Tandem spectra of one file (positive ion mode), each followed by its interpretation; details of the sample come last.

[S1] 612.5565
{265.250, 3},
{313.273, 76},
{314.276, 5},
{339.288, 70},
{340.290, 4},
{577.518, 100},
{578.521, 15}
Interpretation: Head-group and chain ions give diacylglycerol: DG 16:0_18:1, C37H70O5, [M+NH4]+. Chain lengths come from the fragments; sn-positions and double-bond positions are open.
Assigned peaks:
  313.273 C19H37O3+
  339.288 C21H39O3+
  577.518 C37H69O4+ (H2O + NH3 lost)

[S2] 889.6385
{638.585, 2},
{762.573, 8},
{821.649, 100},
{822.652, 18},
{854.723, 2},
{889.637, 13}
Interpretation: Not annotated.

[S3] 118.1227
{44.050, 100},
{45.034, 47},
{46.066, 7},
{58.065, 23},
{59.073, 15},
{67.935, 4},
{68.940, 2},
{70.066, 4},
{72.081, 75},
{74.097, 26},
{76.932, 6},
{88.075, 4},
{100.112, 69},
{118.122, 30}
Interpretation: Neutral formula C6H15NO ([M+H]+); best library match N,N-Diethylethanolamine, SMILES CCN(CC)CCO. A positional isomer or stereoisomer could give the same spectrum. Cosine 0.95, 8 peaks.
Assigned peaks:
  44.050 C2H6N+ (C4H10O lost)
  45.034 C2H5O+ (C4H11N lost)
  58.065 C3H8N+ (C3H8O lost)
  70.066 C4H8N+ (C2H8O lost)
  72.081 C4H10N+ (C2H6O lost)
  74.097 C4H12N+ (C2H4O lost)
  100.112 C6H14N+ (H2O lost)
  118.122 precursor

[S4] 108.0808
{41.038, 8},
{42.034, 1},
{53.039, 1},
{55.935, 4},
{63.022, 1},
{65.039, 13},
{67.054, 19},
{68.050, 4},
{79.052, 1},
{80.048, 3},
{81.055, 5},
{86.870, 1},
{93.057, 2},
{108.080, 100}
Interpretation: [M+H]+ of C7H9N. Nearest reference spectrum 2,6-Dimethylpyridine, Cc1cccc(C)n1; the fit is partial, so an isomer is as likely. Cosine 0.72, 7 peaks.
Assigned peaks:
  41.038 C3H5+ (C4H5N lost)
  42.034 C2H4N+ (C5H6 lost)
  65.039 C5H5+ (C2H5N lost)
  67.054 C5H7+ (C2H3N lost)
  108.080 precursor

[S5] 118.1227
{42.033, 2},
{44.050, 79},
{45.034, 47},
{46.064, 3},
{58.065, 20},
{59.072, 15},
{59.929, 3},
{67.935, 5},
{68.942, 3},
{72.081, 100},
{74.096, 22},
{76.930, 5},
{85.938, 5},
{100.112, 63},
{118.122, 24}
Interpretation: Neutral formula C6H15NO ([M+H]+); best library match N,N-Diethylethanolamine, SMILES CCN(CC)CCO. Isomers are not excluded. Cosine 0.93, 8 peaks.
Assigned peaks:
  44.050 C2H6N+ (C4H10O lost)
  45.034 C2H5O+ (C4H11N lost)
  58.065 C3H8N+ (C3H8O lost)
  72.081 C4H10N+ (C2H6O lost)
  74.096 C4H12N+ (C2H4O lost)
  100.112 C6H14N+ (H2O lost)
  118.122 precursor

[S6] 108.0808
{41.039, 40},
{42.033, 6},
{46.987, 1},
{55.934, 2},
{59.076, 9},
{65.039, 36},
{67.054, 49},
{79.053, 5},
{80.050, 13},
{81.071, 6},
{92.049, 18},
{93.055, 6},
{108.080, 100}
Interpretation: Putatively 2,6-Dimethylpyridine (C7H9N, [M+H]+): Cc1cccc(C)n1. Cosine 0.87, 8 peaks.
Assigned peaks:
  41.039 C3H5+ (C4H5N lost)
  42.033 C2H4N+ (C5H6 lost)
  65.039 C5H5+ (C2H5N lost)
  67.054 C5H7+ (C2H3N lost)
  80.050 C5H6N+ (C2H4 lost)
  92.049 C6H6N+ (CH4 lost)
  108.080 precursor

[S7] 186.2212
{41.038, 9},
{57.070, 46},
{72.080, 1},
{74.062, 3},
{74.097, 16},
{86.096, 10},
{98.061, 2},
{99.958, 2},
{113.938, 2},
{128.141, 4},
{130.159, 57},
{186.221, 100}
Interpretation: Composition C12H28N+; not identified further.
Assigned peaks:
  41.038 C3H5+ (C9H23N lost)
  57.070 C4H9+ (C8H19N lost)
  74.097 C4H12N+ (C8H16 lost)
  86.096 C5H12N+ (C7H16 lost)
  130.159 C8H20N+ (C4H8 lost)
  186.221 precursor

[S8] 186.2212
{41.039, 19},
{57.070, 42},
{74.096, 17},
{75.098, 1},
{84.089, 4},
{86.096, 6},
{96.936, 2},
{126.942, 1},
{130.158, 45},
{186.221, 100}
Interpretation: Composition C12H28N+; not identified further.
Assigned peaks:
  41.039 C3H5+ (C9H23N lost)
  57.070 C4H9+ (C8H19N lost)
  74.096 C4H12N+ (C8H16 lost)
  86.096 C5H12N+ (C7H16 lost)
  130.158 C8H20N+ (C4H8 lost)
  186.221 precursor

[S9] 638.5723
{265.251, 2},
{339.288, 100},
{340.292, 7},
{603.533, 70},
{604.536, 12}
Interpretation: Head-group and chain ions give diacylglycerol: DG 18:1_18:1, C39H72O5, [M+NH4]+. Double-bond positions are not determined.
Assigned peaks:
  339.288 C21H39O3+
  603.533 C39H71O4+ (H2O + NH3 lost)

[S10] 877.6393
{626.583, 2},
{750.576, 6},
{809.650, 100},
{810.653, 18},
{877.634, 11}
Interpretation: Unknown.

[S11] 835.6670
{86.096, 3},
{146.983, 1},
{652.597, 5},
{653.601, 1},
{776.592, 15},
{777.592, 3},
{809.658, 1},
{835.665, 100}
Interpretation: [M+Na]+ of SM 42:2;O2, C47H93N2O6P.
Assigned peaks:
  86.096 C5H12N+
  652.597 C42H79NNaO2+ (C5H14NO4P lost)
  776.592 C44H84NNaO6P+ (C3H9N lost)
  835.665 precursor

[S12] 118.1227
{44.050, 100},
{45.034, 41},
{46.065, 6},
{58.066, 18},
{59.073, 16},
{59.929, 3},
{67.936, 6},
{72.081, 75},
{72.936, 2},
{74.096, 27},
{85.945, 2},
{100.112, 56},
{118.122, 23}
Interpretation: Level 2: N,N-Diethylethanolamine | C6H15NO | [M+H]+ | CCN(CC)CCO. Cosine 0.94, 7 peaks.
Assigned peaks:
  44.050 C2H6N+ (C4H10O lost)
  45.034 C2H5O+ (C4H11N lost)
  46.065 C2H8N+ (C4H8O lost)
  58.066 C3H8N+ (C3H8O lost)
  72.081 C4H10N+ (C2H6O lost)
  74.096 C4H12N+ (C2H4O lost)
  100.112 C6H14N+ (H2O lost)
  118.122 precursor

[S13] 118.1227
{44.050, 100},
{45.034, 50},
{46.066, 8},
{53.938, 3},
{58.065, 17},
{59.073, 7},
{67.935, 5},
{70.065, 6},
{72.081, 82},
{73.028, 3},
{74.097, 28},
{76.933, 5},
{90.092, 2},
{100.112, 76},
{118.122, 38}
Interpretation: Level 2: N,N-Diethylethanolamine | C6H15NO | [M+H]+ | CCN(CC)CCO. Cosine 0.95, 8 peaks.
Assigned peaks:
  44.050 C2H6N+ (C4H10O lost)
  45.034 C2H5O+ (C4H11N lost)
  46.066 C2H8N+ (C4H8O lost)
  58.065 C3H8N+ (C3H8O lost)
  70.065 C4H8N+ (C2H8O lost)
  72.081 C4H10N+ (C2H6O lost)
  74.097 C4H12N+ (C2H4O lost)
  100.112 C6H14N+ (H2O lost)
  118.122 precursor

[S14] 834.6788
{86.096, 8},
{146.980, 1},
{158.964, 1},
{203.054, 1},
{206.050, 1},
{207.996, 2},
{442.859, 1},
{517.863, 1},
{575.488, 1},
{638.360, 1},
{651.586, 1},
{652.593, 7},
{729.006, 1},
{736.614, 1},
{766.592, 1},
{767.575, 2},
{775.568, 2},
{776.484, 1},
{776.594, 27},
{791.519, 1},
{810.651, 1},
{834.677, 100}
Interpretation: No confident match or formula.

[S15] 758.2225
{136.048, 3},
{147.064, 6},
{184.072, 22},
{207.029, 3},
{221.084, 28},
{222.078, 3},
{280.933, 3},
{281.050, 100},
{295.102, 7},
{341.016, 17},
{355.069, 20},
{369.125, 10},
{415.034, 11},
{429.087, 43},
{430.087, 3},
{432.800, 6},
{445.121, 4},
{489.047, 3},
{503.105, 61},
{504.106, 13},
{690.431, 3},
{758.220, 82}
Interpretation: Unknown.

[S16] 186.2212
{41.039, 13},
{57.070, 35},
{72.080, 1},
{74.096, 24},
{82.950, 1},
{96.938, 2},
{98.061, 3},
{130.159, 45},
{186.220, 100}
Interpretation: Composition C12H28N+; not identified further.
Assigned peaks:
  41.039 C3H5+ (C9H23N lost)
  57.070 C4H9+ (C8H19N lost)
  74.096 C4H12N+ (C8H16 lost)
  130.159 C8H20N+ (C4H8 lost)
  186.220 precursor

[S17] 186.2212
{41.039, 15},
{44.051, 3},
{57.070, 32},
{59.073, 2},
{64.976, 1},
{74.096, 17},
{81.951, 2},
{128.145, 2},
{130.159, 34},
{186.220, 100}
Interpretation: Composition C12H28N+; not identified further. Class: Organonitrogen compounds.
Assigned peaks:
  41.039 C3H5+ (C9H23N lost)
  57.070 C4H9+ (C8H19N lost)
  74.096 C4H12N+ (C8H16 lost)
  130.159 C8H20N+ (C4H8 lost)
  186.220 precursor

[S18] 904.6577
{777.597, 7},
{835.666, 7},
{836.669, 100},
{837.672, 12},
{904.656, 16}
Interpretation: Unknown.

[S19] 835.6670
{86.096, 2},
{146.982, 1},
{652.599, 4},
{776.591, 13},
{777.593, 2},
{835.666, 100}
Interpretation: [M+Na]+ of SM 42:2;O2, C47H93N2O6P.
Assigned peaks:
  86.096 C5H12N+
  146.982 C2H5NaO4P+
  776.591 C44H84NNaO6P+ (C3H9N lost)
  835.666 precursor

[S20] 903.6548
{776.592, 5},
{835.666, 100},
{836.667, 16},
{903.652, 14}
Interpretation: No confident match or formula.

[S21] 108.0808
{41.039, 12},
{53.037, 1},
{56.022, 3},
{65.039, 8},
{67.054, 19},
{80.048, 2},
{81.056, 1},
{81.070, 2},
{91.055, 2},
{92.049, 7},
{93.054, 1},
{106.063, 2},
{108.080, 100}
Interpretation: Level 3: C7H9N | [M+H]+ | 2,6-Dimethylpyridine or isomer | c1cc(C)nc(C)c1. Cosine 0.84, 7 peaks.
Assigned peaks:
  41.039 C3H5+ (C4H5N lost)
  65.039 C5H5+ (C2H5N lost)
  67.054 C5H7+ (C2H3N lost)
  92.049 C6H6N+ (CH4 lost)
  108.080 precursor

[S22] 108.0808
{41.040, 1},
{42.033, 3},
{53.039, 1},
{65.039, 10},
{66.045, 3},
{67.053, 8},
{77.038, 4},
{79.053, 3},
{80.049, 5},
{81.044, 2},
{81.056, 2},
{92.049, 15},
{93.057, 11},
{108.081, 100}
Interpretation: [M+H]+ of 2,6-Dimethylpyridine (C7H9N); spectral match. Cc1cccc(C)n1 The isomer 3,5-Dimethylpyridine (Cc1cncc(C)c1) fits about as well. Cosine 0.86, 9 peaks.
Assigned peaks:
  42.033 C2H4N+ (C5H6 lost)
  65.039 C5H5+ (C2H5N lost)
  67.053 C5H7+ (C2H3N lost)
  80.049 C5H6N+ (C2H4 lost)
  92.049 C6H6N+ (CH4 lost)
  93.057 C6H7N+•
  108.081 precursor

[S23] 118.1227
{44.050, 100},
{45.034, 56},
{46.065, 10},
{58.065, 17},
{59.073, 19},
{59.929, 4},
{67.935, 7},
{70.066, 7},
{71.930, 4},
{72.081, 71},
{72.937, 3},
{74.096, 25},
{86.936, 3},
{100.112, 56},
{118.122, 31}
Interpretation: N,N-Diethylethanolamine, C6H15NO, [M+H]+, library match (level 2). SMILES CCN(CC)CCO. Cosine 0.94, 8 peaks.
Assigned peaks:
  44.050 C2H6N+ (C4H10O lost)
  45.034 C2H5O+ (C4H11N lost)
  46.065 C2H8N+ (C4H8O lost)
  58.065 C3H8N+ (C3H8O lost)
  72.081 C4H10N+ (C2H6O lost)
  74.096 C4H12N+ (C2H4O lost)
  100.112 C6H14N+ (H2O lost)
  118.122 precursor

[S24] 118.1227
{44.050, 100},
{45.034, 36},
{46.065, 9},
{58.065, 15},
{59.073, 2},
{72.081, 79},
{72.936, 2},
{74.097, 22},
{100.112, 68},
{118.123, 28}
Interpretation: N,N-Diethylethanolamine, C6H15NO, [M+H]+, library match (level 2). SMILES CCN(CC)CCO. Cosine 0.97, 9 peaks.
Assigned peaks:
  44.050 C2H6N+ (C4H10O lost)
  45.034 C2H5O+ (C4H11N lost)
  46.065 C2H8N+ (C4H8O lost)
  58.065 C3H8N+ (C3H8O lost)
  72.081 C4H10N+ (C2H6O lost)
  74.097 C4H12N+ (C2H4O lost)
  100.112 C6H14N+ (H2O lost)
  118.123 precursor

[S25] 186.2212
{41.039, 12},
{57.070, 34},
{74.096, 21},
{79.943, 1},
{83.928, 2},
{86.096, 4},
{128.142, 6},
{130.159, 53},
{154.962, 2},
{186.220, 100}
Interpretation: Composition C12H28N+; not identified further. Class: Organonitrogen compounds.
Assigned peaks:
  41.039 C3H5+ (C9H23N lost)
  57.070 C4H9+ (C8H19N lost)
  74.096 C4H12N+ (C8H16 lost)
  86.096 C5H12N+ (C7H16 lost)
  130.159 C8H20N+ (C4H8 lost)
  186.220 precursor

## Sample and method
Sample origin: Homo sapiens
Instrument: 6545 Q-TOF LC/MS
Data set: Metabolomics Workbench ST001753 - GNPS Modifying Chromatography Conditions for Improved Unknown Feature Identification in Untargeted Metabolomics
